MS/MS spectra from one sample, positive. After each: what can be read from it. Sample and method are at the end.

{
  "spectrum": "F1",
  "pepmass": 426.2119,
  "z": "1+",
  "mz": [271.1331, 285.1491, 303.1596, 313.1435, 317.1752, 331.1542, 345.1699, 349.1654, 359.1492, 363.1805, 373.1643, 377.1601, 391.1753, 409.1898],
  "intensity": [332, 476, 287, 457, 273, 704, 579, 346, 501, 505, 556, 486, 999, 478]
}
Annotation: Main product ions: 391.1753 C21H27O7+, 377.1601 C20H25O7+, 363.1805 C20H27O6+, 359.1492 C20H23O6+, 345.1699 C20H25O5+, 331.1542 C19H23O5+. Likely formula C21H28O8 ([M+NH4]+, ion C21H32NO8+). RT 7.2 min.

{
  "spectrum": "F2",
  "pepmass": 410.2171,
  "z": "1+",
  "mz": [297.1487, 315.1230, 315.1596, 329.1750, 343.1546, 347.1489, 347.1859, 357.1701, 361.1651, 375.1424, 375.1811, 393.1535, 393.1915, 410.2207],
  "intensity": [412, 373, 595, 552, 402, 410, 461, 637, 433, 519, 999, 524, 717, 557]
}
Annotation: Likely formula C21H28O7 ([M+NH4]+, ion C21H32NO7+). RT 7.2 min.

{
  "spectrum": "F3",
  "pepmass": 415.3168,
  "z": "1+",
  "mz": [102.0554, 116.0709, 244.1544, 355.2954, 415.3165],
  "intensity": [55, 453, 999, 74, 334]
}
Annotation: Peaks explained: 244.1544 C12H22NO4+, 116.0709 C5H10NO2+, 102.0554 C4H8NO2+. Formula only (level 4): C22H42N2O5, [M+H]+. RT 7.4 min.

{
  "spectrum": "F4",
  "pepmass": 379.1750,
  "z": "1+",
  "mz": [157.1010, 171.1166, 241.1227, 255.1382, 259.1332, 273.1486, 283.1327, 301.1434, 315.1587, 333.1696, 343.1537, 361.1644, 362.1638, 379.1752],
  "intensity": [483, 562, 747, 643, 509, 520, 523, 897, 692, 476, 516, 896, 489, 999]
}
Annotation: Likely formula C20H26O7 ([M+H]+, ion C20H27O7+). RT 7.2 min.

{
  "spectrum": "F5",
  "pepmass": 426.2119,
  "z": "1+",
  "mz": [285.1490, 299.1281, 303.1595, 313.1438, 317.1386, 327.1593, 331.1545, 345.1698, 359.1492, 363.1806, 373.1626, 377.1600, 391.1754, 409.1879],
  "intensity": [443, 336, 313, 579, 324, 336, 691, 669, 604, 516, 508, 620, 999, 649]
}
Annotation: Main product ions: 409.1879 C21H29O8+, 391.1754 C21H27O7+, 345.1698 C20H25O5+, 331.1545 C19H23O5+. Likely formula C21H28O8 ([M+NH4]+, ion C21H32NO8+). RT 7.1 min.

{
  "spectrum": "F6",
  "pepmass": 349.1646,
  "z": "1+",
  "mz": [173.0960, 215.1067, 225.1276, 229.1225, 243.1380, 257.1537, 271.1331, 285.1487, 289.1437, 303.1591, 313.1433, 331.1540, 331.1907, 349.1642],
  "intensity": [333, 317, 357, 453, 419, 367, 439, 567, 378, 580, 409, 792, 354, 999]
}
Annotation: Main product ions: 331.1540 C19H23O5+, 303.1591 C18H23O4+. The ion is C19H25O6+. RT 7.1 min.

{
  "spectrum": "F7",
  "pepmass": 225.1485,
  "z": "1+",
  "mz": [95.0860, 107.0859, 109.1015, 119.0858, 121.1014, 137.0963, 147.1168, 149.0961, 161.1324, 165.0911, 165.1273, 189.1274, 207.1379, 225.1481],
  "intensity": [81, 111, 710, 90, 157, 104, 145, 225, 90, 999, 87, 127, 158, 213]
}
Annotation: Likely formula C13H20O3 ([M+H]+, ion C13H21O3+). RT 7.1 min.

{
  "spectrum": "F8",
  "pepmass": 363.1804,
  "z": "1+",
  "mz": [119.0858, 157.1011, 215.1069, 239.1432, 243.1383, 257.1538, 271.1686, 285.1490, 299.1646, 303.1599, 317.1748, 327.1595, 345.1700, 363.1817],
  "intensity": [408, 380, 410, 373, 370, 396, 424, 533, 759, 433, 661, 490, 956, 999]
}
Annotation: Fragments: 345.1700 C20H25O5+, 317.1748 C19H25O4+, 299.1646 C19H23O3+, 285.1490 C18H21O3+. The ion is C20H27O6+. RT 7.4 min.

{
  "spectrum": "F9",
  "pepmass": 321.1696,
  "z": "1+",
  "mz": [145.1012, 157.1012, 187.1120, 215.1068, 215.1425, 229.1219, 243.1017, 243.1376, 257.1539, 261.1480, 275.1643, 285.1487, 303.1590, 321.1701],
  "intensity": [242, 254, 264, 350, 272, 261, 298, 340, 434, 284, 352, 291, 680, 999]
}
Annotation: The ion is C18H25O5+. RT 7.1 min.

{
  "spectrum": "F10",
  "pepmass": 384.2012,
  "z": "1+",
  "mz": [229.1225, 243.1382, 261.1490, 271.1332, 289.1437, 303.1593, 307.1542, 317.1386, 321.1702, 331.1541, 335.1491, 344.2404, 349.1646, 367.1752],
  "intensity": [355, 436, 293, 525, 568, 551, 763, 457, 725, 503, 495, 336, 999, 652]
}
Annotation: Likely formula C19H26O7 ([M+NH4]+, ion C19H30NO7+). RT 7.3 min.

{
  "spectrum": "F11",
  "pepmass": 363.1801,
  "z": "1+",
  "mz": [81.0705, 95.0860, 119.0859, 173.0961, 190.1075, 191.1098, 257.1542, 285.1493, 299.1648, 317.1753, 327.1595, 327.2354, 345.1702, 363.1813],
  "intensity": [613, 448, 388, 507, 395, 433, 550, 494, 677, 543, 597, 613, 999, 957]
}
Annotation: The ion is C20H27O6+. RT 7.0 min.

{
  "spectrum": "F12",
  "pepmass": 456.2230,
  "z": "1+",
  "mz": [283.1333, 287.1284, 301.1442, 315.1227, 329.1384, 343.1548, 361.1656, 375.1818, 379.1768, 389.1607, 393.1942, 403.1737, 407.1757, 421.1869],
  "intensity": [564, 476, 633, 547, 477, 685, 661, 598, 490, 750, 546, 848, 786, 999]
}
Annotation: Fragment formulas: 421.1869 C22H29O8+, 389.1607 C21H25O7+, 343.1548 C20H23O5+. Likely formula C22H30O9 ([M+NH4]+, ion C22H34NO9+). RT 7.1 min.

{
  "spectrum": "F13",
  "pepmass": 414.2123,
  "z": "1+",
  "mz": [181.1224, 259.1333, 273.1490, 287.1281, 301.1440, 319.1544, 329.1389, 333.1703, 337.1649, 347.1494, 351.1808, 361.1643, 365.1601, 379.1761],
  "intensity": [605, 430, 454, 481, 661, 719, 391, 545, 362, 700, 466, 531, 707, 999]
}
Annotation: Likely formula C20H28O8 ([M+NH4]+, ion C20H32NO8+). RT 7.3 min.

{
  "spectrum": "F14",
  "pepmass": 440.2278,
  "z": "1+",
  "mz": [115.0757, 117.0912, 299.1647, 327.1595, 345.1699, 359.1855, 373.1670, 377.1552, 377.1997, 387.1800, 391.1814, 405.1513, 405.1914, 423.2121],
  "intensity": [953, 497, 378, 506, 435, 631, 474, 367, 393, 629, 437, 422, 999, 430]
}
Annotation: Fragments: 405.1914 C22H29O7+, 359.1855 C21H27O5+, 115.0757 C6H11O2+. Likely formula C22H30O8 ([M+NH4]+, ion C22H34NO8+). RT 7.3 min.

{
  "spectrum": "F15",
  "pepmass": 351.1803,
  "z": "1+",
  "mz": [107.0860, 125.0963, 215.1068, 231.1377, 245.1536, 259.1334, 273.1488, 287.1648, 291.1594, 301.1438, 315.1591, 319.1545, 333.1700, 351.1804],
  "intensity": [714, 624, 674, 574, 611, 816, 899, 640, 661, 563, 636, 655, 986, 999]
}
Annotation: Likely formula C19H26O6 ([M+H]+, ion C19H27O6+). RT 7.4 min.

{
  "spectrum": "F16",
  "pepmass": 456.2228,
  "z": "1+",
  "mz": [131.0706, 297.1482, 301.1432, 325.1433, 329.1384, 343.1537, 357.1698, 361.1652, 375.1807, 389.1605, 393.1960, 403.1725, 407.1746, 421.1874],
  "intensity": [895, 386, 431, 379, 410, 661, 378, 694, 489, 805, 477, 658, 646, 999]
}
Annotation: Assigned ions: 421.1874 C22H29O8+, 389.1605 C21H25O7+, 361.1652 C20H25O6+, 131.0706 C6H11O3+. Likely formula C22H30O9 ([M+NH4]+, ion C22H34NO9+). RT 7.2 min.

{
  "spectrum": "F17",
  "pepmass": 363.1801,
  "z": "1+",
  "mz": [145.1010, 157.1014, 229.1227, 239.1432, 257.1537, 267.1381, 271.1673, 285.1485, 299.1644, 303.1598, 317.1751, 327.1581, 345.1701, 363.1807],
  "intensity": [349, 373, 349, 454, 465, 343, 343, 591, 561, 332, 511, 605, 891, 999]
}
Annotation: Likely formula C20H26O6 ([M+H]+, ion C20H27O6+). RT 7.3 min.

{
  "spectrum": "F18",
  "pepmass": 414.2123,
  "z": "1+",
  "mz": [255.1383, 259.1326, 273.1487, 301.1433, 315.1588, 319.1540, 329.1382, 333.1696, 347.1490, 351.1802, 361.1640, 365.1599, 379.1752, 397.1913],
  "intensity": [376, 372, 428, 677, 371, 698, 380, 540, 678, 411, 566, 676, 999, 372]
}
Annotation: Likely formula C20H28O8 ([M+NH4]+, ion C20H32NO8+). RT 7.1 min.

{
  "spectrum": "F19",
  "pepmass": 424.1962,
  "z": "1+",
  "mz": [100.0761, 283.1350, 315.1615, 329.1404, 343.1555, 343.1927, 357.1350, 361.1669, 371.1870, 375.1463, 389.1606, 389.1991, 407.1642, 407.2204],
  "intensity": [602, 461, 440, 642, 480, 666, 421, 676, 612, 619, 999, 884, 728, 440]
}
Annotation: The ion is C21H30NO8+. RT 7.3 min.

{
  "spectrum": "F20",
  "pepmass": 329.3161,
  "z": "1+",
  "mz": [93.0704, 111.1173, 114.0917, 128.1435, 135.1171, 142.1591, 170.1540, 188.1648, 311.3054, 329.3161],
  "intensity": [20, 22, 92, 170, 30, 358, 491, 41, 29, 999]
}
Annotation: Assigned ions: 170.1540 C10H20NO+, 142.1591 C9H20N+, 128.1435 C8H18N+. Likely formula C19H40N2O2 ([M+H]+, ion C19H41N2O2+). RT 7.3 min.

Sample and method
Source given for the study: environmental samples
Acquired on: Q Exactive
Preparation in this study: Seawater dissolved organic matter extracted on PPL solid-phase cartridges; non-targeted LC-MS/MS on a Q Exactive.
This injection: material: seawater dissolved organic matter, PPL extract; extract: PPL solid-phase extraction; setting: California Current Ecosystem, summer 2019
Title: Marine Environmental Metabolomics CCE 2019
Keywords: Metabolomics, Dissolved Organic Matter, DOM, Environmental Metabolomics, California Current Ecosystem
